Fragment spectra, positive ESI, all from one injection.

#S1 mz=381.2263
345.2064 (1.000) [C21H29O4+ (loss of 2 H2O)] 105.0700 (0.479) [C8H9+] 363.2185 (0.470) [C21H31O5+ (loss of H2O)] 157.1009 (0.362) [C12H13+] 327.1943 (0.318) [C21H27O3+ (loss of 3 H2O)] 131.0856 (0.285) [C10H11+] 145.1013 (0.266) [C11H13+] 107.0853 (0.247) [C8H11+] 133.1011 (0.217) [C10H13+] 151.0753 (0.215) [C9H11O2+] 119.0855 (0.205) [C9H11+] 252.1861 (0.191) 263.1800 (0.191) [C20H23+ (loss of CH10O6)] 159.1173 (0.182) [C12H15+] 147.0437 (0.182) [C9H7O2+] 147.1165 (0.180) [C11H15+] 309.1835 (0.175) 171.1169 (0.169) [C13H15+]
Call: Tentative composition C21H33O6+. Estimated probability 0.78. RT 215 s.

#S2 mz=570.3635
162.0762 (1.000) [C6H12NO4+] 72.0447 (0.287) [C3H6NO+] 96.0444 (0.214) [C5H6NO+] 126.0548 (0.181) [C6H8NO2+] 144.0656 (0.173) [C6H10NO3+] 570.3649 (0.088) [C30H52NO9+ precursor] 84.0447 (0.053) [C4H6NO+] 98.0600 (0.048) [C5H8NO+] 355.2634 (0.035)
Call: Likely formula C30H51NO9 ([M+H]+, ion C30H52NO9+). Estimated probability 0.96. RT 216 s.

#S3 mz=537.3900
537.3911 (1.000) [C30H53N2O6+ precursor] 84.0809 (0.792) [C5H10N+] 130.0862 (0.513) [C6H12NO2+] 129.1023 (0.486) [C6H13N2O+] 147.1133 (0.368) [C6H15N2O2+] 501.3686 (0.212) [C30H49N2O4+ (loss of 2 H2O)] 406.2963 (0.173) [C24H40NO4+ (loss of C6H13NO2)] 519.3779 (0.147) [C30H51N2O5+ (loss of H2O)] 518.3674 (0.126) 337.2534 (0.075) 86.0965 (0.059) [C5H12N+] 483.3583 (0.059) [C30H47N2O3+ (loss of 3 H2O)] 159.1172 (0.051) [C12H15+] 326.7129 (0.049) 109.1016 (0.043) [C8H13+] 93.0700 (0.039) [C7H9+] 180.1017 (0.035) [C10H14NO2+] 137.0596 (0.034) [C8H9O2+]
Call: Likely formula C30H52N2O6 ([M+H]+, ion C30H53N2O6+). Estimated probability 0.95. RT 218 s.
Candidates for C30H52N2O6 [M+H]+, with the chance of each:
  Lys-bMCA, CC(CCC(=O)NC(CCCCN)C(=O)O)C1CCC2C3C(O)C(O)C4CC(O)CCC4(C)C3CCC12C (in silico), p=0.07
  Lys-CA, CC(CCC(=O)NC(CCCCN)C(=O)O)C1CCC2C3C(O)CC4CC(O)CCC4(C)C3CC(O)C12C, p=0.05
  other, p=0.88

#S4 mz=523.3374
133.0609 (1.000) [C4H9N2O3+] 88.0393 (0.309) [C3H6NO2+] 87.0555 (0.293) [C3H7N2O+] 487.3159 (0.211) [C28H43N2O5+ (loss of 2 H2O)] 337.2531 (0.166) 161.1325 (0.133) [C12H17+] 159.1170 (0.088) [C12H15+] 470.2931 (0.088) 505.3208 (0.083) 319.2418 (0.076) 452.2799 (0.074) [C28H38NO4+ (loss of H9NO3)] 119.0855 (0.070) [C9H11+] 81.0700 (0.070) [C6H9+] 121.1010 (0.065) [C9H13+] 109.1014 (0.065) [C8H13+] 147.1165 (0.062) [C11H15+] 125.0963 (0.057) [C8H13O+] 107.0854 (0.053) [C8H11+]
Call: Likely formula C28H46N2O7 ([M+H]+, ion C28H47N2O7+). Likely class: Steroids and steroid derivatives. Estimated probability 0.95. RT 231 s.

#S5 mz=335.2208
289.2158 (1.000) [C19H29O2+ (loss of CH2O2)] 271.2054 (0.615) [C19H27O+ (loss of CH2O2 + H2O)] 253.1951 (0.261) [C19H25+ (loss of CH6O4)] 147.1168 (0.237) [C11H15+ (loss of C9H16O4)] 95.0856 (0.183) [C7H11+] 149.1327 (0.171) [C11H17+ (loss of C9H14O4)] 93.0701 (0.169) [C7H9+] 207.1382 (0.158) [C13H19O2+ (loss of C7H12O2)] 229.1954 (0.157) [C17H25+ (loss of C3H6O4)] 193.1221 (0.155) [C12H17O2+ (loss of C8H14O2)] 299.2006 (0.152) [C20H27O2+ (loss of 2 H2O)] 213.1637 (0.150) [C16H21+ (loss of C4H10O4)] 210.1123 (0.146) 317.2095 (0.129) 121.1012 (0.124) [C9H13+] 119.0855 (0.113) [C9H11+] 159.1169 (0.110) [C12H15+ (loss of C8H16O4)] 189.1279 (0.109) [C13H17O+ (loss of C7H14O3)]
Call: Likely formula C20H30O4 ([M+H]+, ion C20H31O4+). Estimated probability 0.94. RT 232 s.
Candidates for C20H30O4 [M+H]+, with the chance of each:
  Agathic acid, C=C1CCC2C(C)(C(=O)O)CCCC2(C)C1CCC(C)=CC(=O)O, p=0.17
  C=CC1(C)CC(O)C2(CCC3C(C)(C(=O)O)CCCC3(C)C2=O)C1, p=0.11
  CC1(C(=O)O)CCCC2(C)C3CCC4CC3(CCC12)CC4C(=O)O, p=0.07
  other, p=0.65

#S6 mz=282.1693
247.1329 (1.000) [C15H19O3+ (loss of H2O + NH3)] 229.1224 (0.248) [C15H17O2+ (loss of 2 H2O + NH3)] 99.0441 (0.143) [C5H7O2+ (loss of C10H17NO2)] 187.1118 (0.091) [C13H15O+ (loss of C2H9NO3)] 248.1364 (0.090) 201.1272 (0.066) [C14H17O+ (loss of CH7NO3)] 119.0856 (0.032)
Call: Likely formula C15H20O4 ([M+NH4]+, ion C15H24NO4+). Estimated probability 0.91. RT 238 s.

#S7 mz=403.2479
385.2380 (1.000) [C24H33O4+ (loss of H2O)] 403.2480 (0.884) [C24H35O5+ precursor] 367.2267 (0.593) [C24H31O3+ (loss of 2 H2O)] 349.2148 (0.367) [C24H29O2+ (loss of 3 H2O)] 163.1115 (0.287) [C11H15O+] 147.1174 (0.263) [C11H15+] 173.0961 (0.257) [C12H13O+] 159.1170 (0.235) [C12H15+] 145.1011 (0.234) [C11H13+] 161.0966 (0.230) [C11H13O+] 121.1011 (0.223) [C9H13+] 95.0855 (0.215) [C7H11+] 107.0855 (0.204) [C8H11+] 181.1221 (0.190) 207.1375 (0.188) 81.0700 (0.182) [C6H9+] 105.0699 (0.174) [C8H9+] 339.2329 (0.170) [C23H31O2+ (loss of CH2O2 + H2O)]
Call: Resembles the [M+H-H2O]+ spectrum of Gitoxigenin (CC12CCC(O)CC1CCC1C2CCC2(C)C(C3=CC(=O)OC3)C(O)CC12O, m/z 373.2373); the precursor differs by +CH2O. 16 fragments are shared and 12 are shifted. That gives C24H35O5+. The scaffold is a hypothesis. RT 242 s.

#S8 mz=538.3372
148.0605 (1.000) [C5H10NO4+] 130.0499 (0.479) [C5H8NO3+] 502.3159 (0.299) [C29H44NO6+ (loss of 2 H2O)] 337.2529 (0.296) 484.3081 (0.243) [C29H42NO5+ (loss of 3 H2O)] 102.0549 (0.234) [C4H8NO2+] 132.0656 (0.221) [C5H10NO3+] 84.0446 (0.217) [C4H6NO+] 319.2420 (0.123) 159.1170 (0.120) [C12H15+] 355.2637 (0.107) [C24H35O2+ (loss of C5H13NO6)] 95.0856 (0.097) [C7H11+] 114.0549 (0.092) [C5H8NO2+] 161.1322 (0.090) [C12H17+] 145.1012 (0.074) [C11H13+] 520.3273 (0.074) [C29H46NO7+ (loss of H2O)] 538.3352 (0.072) [C29H48NO8+ precursor] 121.1010 (0.068) [C9H13+]
Call: Likely formula C29H47NO8 ([M+H]+, ion C29H48NO8+). Likely class: Steroids and steroid derivatives. Estimated probability 0.95. RT 243 s.

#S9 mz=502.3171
502.3186 (1.000) [C29H44NO6+ precursor] 484.3053 (0.498) [C29H42NO5+ (loss of H2O)] 84.0811 (0.379) [C5H10N+] 438.2998 (0.217) [C28H40NO3+ (loss of CH2O2 + H2O)] 466.2960 (0.189) [C29H40NO4+ (loss of 2 H2O)] 456.3124 (0.163) [C28H42NO4+ (loss of CH2O2)] 479.2294 (0.161) 107.0855 (0.082) [C8H11+] 119.0852 (0.081) [C9H11+] 108.0806 (0.076) [C7H10N+] 413.3023 (0.073) 109.1015 (0.072) [C8H13+] 430.3062 (0.065) [C27H42O4+•] 95.0852 (0.065) [C7H11+] 133.1006 (0.063) [C10H13+] 410.3023 (0.063) 443.2116 (0.062) 135.1165 (0.060) [C10H15+]
Call: Tentative composition C29H44NO6+. Estimated probability 0.65. RT 249 s.

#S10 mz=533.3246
462.2676 (1.000) [C26H40NO4S+ (loss of H9NO3)] 337.2533 (0.471) 126.0217 (0.335) [C2H8NO3S+] 480.2779 (0.282) [C26H42NO5S+ (loss of 2 H2O + NH3)] 463.2710 (0.214) 209.1329 (0.137) 83.0859 (0.086) 319.2405 (0.085) [C16H35N2O2S+] 145.1012 (0.078) 147.1168 (0.071) 220.1647 (0.068) 393.6696 (0.067) 516.3452 (0.066) 126.0909 (0.065) 208.0646 (0.065) [C7H14NO4S+] 81.0705 (0.064) 93.0697 (0.061) 288.9786 (0.060)
Call: Formula C26H45NO7S, ion [M+NH4]+. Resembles Taurocholic acid (C12CCC(C(C)CCC(=O)NCCS(=O)(=O)O)C1(C)C(O)CC1C2C(O)CC2CC(O)CCC21C) but not peak for peak; possibly an isomer. RT 252 s.

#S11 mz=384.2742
331.2271 (1.000) [C21H31O3+ (loss of 2 H2O + NH3)] 313.2154 (0.841) [C21H29O2+ (loss of H9NO3)] 295.2049 (0.599) [C21H27O+ (loss of H11NO4)] 85.0649 (0.347) [C5H9O+] 289.2153 (0.337) [C19H29O2+ (loss of C2H9NO3)] 266.2116 (0.325) [C16H28NO2+ (loss of C5H10O3)] 121.0646 (0.316) [C8H9O+] 253.1946 (0.311) [C19H25+ (loss of C2H13NO5)] 271.2051 (0.257) [C19H27O+ (loss of C2H11NO4)] 349.2372 (0.218) [C21H33O4+ (loss of H2O + NH3)] 269.1885 (0.211) 287.2003 (0.201) [C19H27O2+ (loss of C2H11NO3)] 367.2269 (0.172) 147.1168 (0.170) [C11H15+] 159.1171 (0.169) [C12H15+] 173.0962 (0.159) [C12H13O+] 107.0856 (0.158) [C8H11+] 93.0698 (0.157) [C7H9+]
Call: The ion is C21H38NO5+. Likely class: Steroids and steroid derivatives. Estimated probability 1.00. RT 255 s.

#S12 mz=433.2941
397.2721 (1.000) [C26H37O3+ (loss of 2 H2O)] 379.2621 (0.762) [C26H35O2+ (loss of 3 H2O)] 135.1170 (0.468) [C10H15+] 159.1172 (0.466) [C12H15+] 433.2925 (0.406) [C26H41O5+ precursor] 81.0699 (0.400) [C6H9+] 415.2826 (0.384) [C26H39O4+ (loss of H2O)] 95.0857 (0.331) [C7H11+] 119.0856 (0.324) [C9H11+] 133.1012 (0.308) [C10H13+] 107.0855 (0.273) [C8H11+] 361.2522 (0.273) 121.1011 (0.253) [C9H13+] 109.1012 (0.251) [C8H13+] 145.1013 (0.233) [C11H13+] 199.1483 (0.223) [C15H19+] 177.1272 (0.209) [C12H17O+] 146.0268 (0.197)
Call: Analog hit: cholic acid | CC(CCC(=O)O)C1CCC2C3C(O)CC4CC(O)CCC4(C)C3CC(O)C12C | [M+H-H2O]+ | delta +42.0106 | +C2H2O. (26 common, 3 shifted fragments) That gives C26H41O5+. Treat the relationship as a lead only. RT 260 s.

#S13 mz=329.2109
283.1688 (1.000) [C19H23O2+ (loss of C2H6O)] 237.1645 (0.509) [C18H21+ (loss of C3H8O3)] 227.1064 (0.233) [C15H15O2+ (loss of C6H14O)] 284.1728 (0.219) 85.0649 (0.198) [C5H9O+] 311.1999 (0.160) [C21H27O2+ (loss of H2O)] 329.2108 (0.130) [C21H29O3+ precursor] 95.0854 (0.093) [C7H11+] 81.0699 (0.081) [C6H9+] 209.1334 (0.059) [C16H17+ (loss of C5H12O3)] 269.1878 (0.054) 215.1058 (0.053) [C14H15O2+ (loss of C7H14O)] 189.0907 (0.049) [C12H13O2+ (loss of C9H16O)] 129.1480 (0.048) 183.1142 (0.047) 196.8296 (0.046) 241.1228 (0.046) [C16H17O2+ (loss of C5H12O)] 83.9635 (0.037)
Call: The ion is C21H29O3+. Estimated probability 0.99. RT 265 s.

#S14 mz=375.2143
375.2149 (1.000) [C20H32NaO5+ precursor] 357.2046 (0.589) [C20H30NaO4+ (loss of H2O)] 356.2673 (0.099) 105.0703 (0.053) [C8H9+] 95.0854 (0.048) [C7H11+] 81.0702 (0.034) [C6H9+] 107.0859 (0.033) [C8H11+] 93.0700 (0.033) [C7H9+] 133.1014 (0.033) [C10H13+] 147.1173 (0.030) [C11H15+] 168.1005 (0.030) 173.1323 (0.029) [C13H17+] 121.1009 (0.028) [C9H13+] 339.2289 (0.027) 117.0075 (0.027) 310.2979 (0.025) 55.0547 (0.025) [C4H7+] 151.0277 (0.024)
Call: The ion is C20H32NaO5+. Estimated probability 0.97. RT 267 s.

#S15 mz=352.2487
275.2003 (1.000) [C18H27O2+ (loss of C2H7NO2)] 95.0856 (0.498) [C7H11+] 121.1011 (0.316) [C9H13+] 229.1949 (0.243) [C17H25+ (loss of C3H9NO4)] 107.0854 (0.193) [C8H11+] 109.1011 (0.143) [C8H13+] 157.1011 (0.132) [C12H13+ (loss of C8H21NO4)] 81.0700 (0.104) [C6H9+] 209.1326 (0.091) 159.1167 (0.084) [C12H15+ (loss of C8H19NO4)] 147.1167 (0.082) [C11H15+] 171.1174 (0.075) [C13H15+ (loss of C7H19NO4)] 131.0853 (0.050) [C10H11+] 167.1068 (0.047) [C10H15O2+ (loss of C10H19NO2)] 93.0699 (0.047) [C7H9+] 219.1387 (0.046) [C14H19O2+ (loss of C6H15NO2)] 287.1987 (0.046) 257.1899 (0.044) [C18H25O+ (loss of C2H9NO3)]
Call: Likely formula C20H30O4 ([M+NH4]+, ion C20H34NO4+). Estimated probability 0.93. RT 267 s.

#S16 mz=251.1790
251.1796 (1.000) [C19H23+ precursor] 209.1327 (0.759) [C16H17+ (loss of C3H6)] 167.0859 (0.191) [C13H11+ (loss of C6H12)] 208.1242 (0.043) 59.0497 (0.023)
Call: The ion is C19H23+. Estimated probability 1.00. RT 268 s.

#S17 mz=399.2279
168.1021 (1.000) [C9H14NO2+] 274.1436 (0.558) [C16H20NO3+ (loss of C7H11NO)] 293.1857 (0.356) [C16H25N2O3+ (loss of C7H6O)] 107.0492 (0.253) [C7H7O+] 275.1748 (0.186) [C16H23N2O2+ (loss of C7H8O2)] 150.0915 (0.157) [C9H12NO+] 399.2270 (0.153) [C23H31N2O4+ precursor] 108.0808 (0.149) [C7H10N+] 214.1231 (0.126) [C14H16NO+ (loss of C9H15NO3)] 126.0914 (0.070) [C7H12NO+] 339.2070 (0.065) [C21H27N2O2+ (loss of C2H4O2)] 180.1020 (0.050) [C10H14NO2+] 256.1336 (0.044) [C16H18NO2+ (loss of C7H13NO2)] 83.0857 (0.043) [C6H11+] 169.1053 (0.041) 275.1467 (0.038) 294.1887 (0.035)
Call: Likely formula C23H30N2O4 ([M+H]+, ion C23H31N2O4+). Estimated probability 0.84. RT 275 s.

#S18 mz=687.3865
355.1885 (1.000) [C20H28NaO4+] 337.1774 (0.393) [C20H26NaO3+] 356.1925 (0.181) 355.2450 (0.114) [C18H36NaO5+] 338.1801 (0.076)
Call: The ion is C40H56NaO8+. Estimated probability 0.96. RT 276 s.

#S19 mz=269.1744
251.1638 (1.000) [C15H23O3+ (loss of H2O)] 223.1692 (0.572) [C14H23O2+ (loss of CH2O2)] 97.0287 (0.122) [C5H5O2+ (loss of C10H20O2)] 109.1012 (0.111) [C8H13+ (loss of C7H12O4)] 121.1019 (0.096) [C9H13+ (loss of C6H12O4)] 95.0856 (0.092) [C7H11+ (loss of C8H14O4)] 69.0705 (0.091) [C5H9+] 81.0702 (0.078) [C6H9+ (loss of C9H16O4)] 56.9653 (0.076) 222.1500 (0.076) 107.0856 (0.074) [C8H11+ (loss of C7H14O4)] 123.0809 (0.061) [C8H11O+ (loss of C7H14O3)] 139.0751 (0.059) [C8H11O2+ (loss of C7H14O2)] 221.0820 (0.058) 74.8773 (0.051) 69.9375 (0.048) 50.0792 (0.046)
Call: Likely formula C15H24O4 ([M+H]+, ion C15H25O4+). Estimated probability 0.95. RT 279 s.

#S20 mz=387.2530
369.2428 (1.000) [C24H33O3+ (loss of H2O)] 387.2538 (0.326) [C24H35O4+ precursor] 351.2326 (0.226) [C24H31O2+ (loss of 2 H2O)] 175.1117 (0.141) [C12H15O+] 370.2457 (0.118) 173.0963 (0.096) [C12H13O+] 133.1012 (0.087) [C10H13+] 81.0700 (0.075) 119.0857 (0.072) [C9H11+] 95.0855 (0.068) [C7H11+] 201.1273 (0.059) [C14H17O+ (loss of C10H18O3)] 147.1165 (0.057) [C11H15+] 333.2207 (0.053) [C24H29O+ (loss of 3 H2O)] 157.1010 (0.052) [C12H13+] 145.1017 (0.051) [C11H13+] 315.1931 (0.048) 93.0700 (0.046) 159.1171 (0.044) [C12H15+]
Call: Level 3: related to the [M+H-H2O]+ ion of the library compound, CC(CCC(=O)O)C1CCC2C3CC(=O)C4CC(O)CCC4(C)C3CCC12C, with +O -H2 (+13.9793 Da). (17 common, 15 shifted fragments) Ion formula C24H35O4+. The scaffold is a hypothesis. RT 288 s.

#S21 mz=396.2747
267.1743 (1.000) [C19H23O+ (loss of C3H15NO4)] 361.1829 (0.552) 343.1735 (0.479) 297.1654 (0.355) 338.1388 (0.224) 209.1330 (0.206) [C16H17+ (loss of C6H21NO5)] 315.1776 (0.201) 313.1797 (0.197) 81.0700 (0.190) [C6H9+] 211.1122 (0.188) [C15H15O+ (loss of C7H23NO4)] 93.0701 (0.175) [C7H9+] 282.0755 (0.174) 143.0856 (0.166) [C11H11+] 95.0854 (0.161) [C7H11+] 69.0703 (0.160) [C5H9+] 169.1015 (0.150) [C13H13+] 119.0855 (0.149) [C9H11+] 107.0852 (0.143) [C8H11+]
Call: Likely formula C22H34O5 ([M+NH4]+, ion C22H38NO5+). Estimated probability 0.91. RT 290 s.

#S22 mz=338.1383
282.0759 (1.000) [C16H12NO4+ (loss of C4H8)] 254.0814 (0.645) [C15H12NO3+ (loss of C5H8O)] 57.0704 (0.374) [C4H9+] 310.1438 (0.272) [C19H20NO3+ (loss of CO)] 338.1386 (0.219) [C20H20NO4+ precursor] 137.0237 (0.175) [C7H5O3+] 193.0864 (0.169) [C11H13O3+ (loss of C9H7NO)] 296.1267 (0.167) 264.0651 (0.156) [C16H10NO3+ (loss of C4H10O)] 240.0651 (0.137) [C14H10NO3+ (loss of C6H10O)] 95.0858 (0.041) [C7H11+] 283.0788 (0.035) 109.1012 (0.034)
Call: The ion is C20H20NO4+. Estimated probability 0.92. RT 291 s.

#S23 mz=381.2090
363.1992 (1.000) [C21H31O3S+ (loss of H2O)] 315.1956 (0.849) [C20H27O3+ (loss of CH6OS)] 269.1901 (0.564) [C19H25O+ (loss of C2H8O3S)] 159.1170 (0.150) [C12H15+] 251.1798 (0.147) [C19H23+ (loss of C2H10O4S)] 145.1014 (0.134) [C11H13+] 107.0855 (0.086) [C8H11+] 157.1013 (0.078) [C12H13+] 297.1858 (0.077) [C20H25O2+ (loss of CH8O2S)] 81.0701 (0.074) [C6H9+] 199.1477 (0.071) [C15H19+ (loss of C6H14O4S)] 364.2029 (0.068) 95.0857 (0.067) [C7H11+] 61.0111 (0.066) [C2H5S+] 213.1281 (0.065) [C15H17O+ (loss of C6H16O3S)] 363.3044 (0.065) 316.1977 (0.064) 227.1798 (0.061) [C17H23+ (loss of C4H10O4S)]
Call: Tentative composition C21H33O4S+. Estimated probability 0.54. RT 303 s.

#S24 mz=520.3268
484.3047 (1.000) [C29H42NO5+ (loss of 2 H2O)] 502.3169 (0.822) [C29H44NO6+ (loss of H2O)] 466.2961 (0.800) [C29H40NO4+ (loss of 3 H2O)] 448.2849 (0.363) [C29H38NO3+ (loss of H8O4)] 159.1172 (0.302) [C12H15+] 114.0550 (0.299) [C5H8NO2+] 107.0853 (0.271) [C8H11+] 145.1014 (0.225) [C11H13+] 501.3524 (0.223) 454.2968 (0.221) [C28H40NO4+ (loss of CH6O3)] 121.1013 (0.196) [C9H13+] 81.0698 (0.194) [C6H9+] 72.9357 (0.181) 89.1141 (0.173) 90.8939 (0.164) 63.0208 (0.150)
Call: Tentative composition C29H46NO7+. Estimated probability 0.75. RT 304 s.

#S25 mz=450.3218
414.3008 (1.000) [C26H40NO3+ (loss of 2 H2O)] 339.2669 (0.370) [C24H35O+ (loss of C2H9NO4)] 95.0856 (0.281) [C7H11+] 81.0700 (0.263) [C6H9+] 76.0395 (0.262) [C2H6NO2+] 107.0856 (0.227) [C8H11+] 109.1014 (0.225) [C8H13+] 147.1169 (0.210) [C11H15+] 135.1164 (0.206) [C10H15+] 133.1011 (0.205) [C10H13+] 69.0701 (0.195) [C5H9+] 413.3044 (0.123) 211.1488 (0.122) [C16H19+] 145.1011 (0.114) [C11H13+] 161.1324 (0.112) [C12H17+] 409.2361 (0.110) 415.3029 (0.097) 159.1170 (0.095) [C12H15+]
Call: glycodeoxycholic acid, CC(CCC(=O)NCC(=O)O)C1CCC2C3CCC4CC(O)CCC4(C)C3CC(O)C12C or a close isomer (C26H43NO5, [M+H]+). Estimated probability 0.93. RT 308 s.
Candidates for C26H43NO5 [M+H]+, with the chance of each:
  glycodeoxycholic acid, CC(CCC(=O)NCC(=O)O)C1CCC2C3CCC4CC(O)CCC4(C)C3CC(O)C12C, p=0.48
  Glycoursodeoxycholic acid, CC(CCC(=O)NCC(=O)O)C1CCC2C3C(O)CC4CC(O)CCC4(C)C3CCC12C, p=0.10
  CC(CCC(=O)NCC(=O)O)C1CCC2C3C(O)CC4CCCCC4(C)C3CC(O)C12C (in silico), p=0.03
  other, p=0.39

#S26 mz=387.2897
369.2794 (1.000) [C25H37O2+ (loss of H2O)] 149.0963 (0.568) [C10H13O+] 159.1169 (0.429) [C12H15+] 161.1324 (0.354) [C12H17+] 337.2511 (0.271) 147.1168 (0.242) [C11H15+] 115.0755 (0.221) [C6H11O2+] 145.1012 (0.221) [C11H13+] 81.0701 (0.212) [C6H9+] 135.1169 (0.193) [C10H15+] 133.1013 (0.189) [C10H13+] 107.0855 (0.187) [C8H11+] 387.2916 (0.186) [C25H39O3+ precursor] 95.0855 (0.185) [C7H11+] 213.1640 (0.183) [C16H21+ (loss of C9H18O3)] 121.1012 (0.181) [C9H13+] 173.1325 (0.170) [C13H17+] 199.1482 (0.160) [C15H19+ (loss of C10H20O3)]
Call: The ion is C25H39O3+. Estimated probability 1.00. RT 316 s.

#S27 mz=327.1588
299.1638 (1.000) [C19H23O3+ (loss of CO)] 281.1533 (0.604) [C19H21O2+ (loss of CH2O2)] 327.1592 (0.466) [C20H23O4+ precursor] 239.1070 (0.232) [C16H15O2+ (loss of C4H8O2)] 283.1697 (0.123) [C19H23O2+ (loss of CO2)] 300.1673 (0.110) 211.1125 (0.047) [C15H15O+ (loss of C5H8O3)] 282.1567 (0.047) 238.0991 (0.041)
Call: The ion is C20H23O4+. Estimated probability 1.00. RT 319 s.

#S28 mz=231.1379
135.0804 (1.000) [C9H11O+ (loss of C6H8O)] 187.1121 (0.271) [C13H15O+ (loss of C2H4O)] 231.1395 (0.233) [C15H19O2+ precursor] 213.1278 (0.214) [C15H17O+ (loss of H2O)] 136.0840 (0.065) 81.0700 (0.035)
Call: The ion is C15H19O2+. Estimated probability 1.00. RT 328 s.

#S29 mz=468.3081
184.0734 (1.000) [C5H15NO4P+] 104.1070 (0.938) [C5H14NO+] 468.3137 (0.209) [C22H47NO7P+ precursor] 86.0965 (0.209) [C5H12N+] 450.3018 (0.035) 60.0812 (0.035) 124.9998 (0.032)
Call: Level 3: LPC 14:0 | C22H46NO7P | [M+H]+. RT 339 s.

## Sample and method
Organism or sample type: Rattus norvegicus
Mass spectrometer: maXis
Study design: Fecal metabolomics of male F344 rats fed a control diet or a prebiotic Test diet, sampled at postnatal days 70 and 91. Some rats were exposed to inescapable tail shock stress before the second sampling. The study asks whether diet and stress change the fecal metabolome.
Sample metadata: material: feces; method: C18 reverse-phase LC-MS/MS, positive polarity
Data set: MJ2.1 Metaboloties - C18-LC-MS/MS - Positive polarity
Keywords: MJ2.1 metabolites
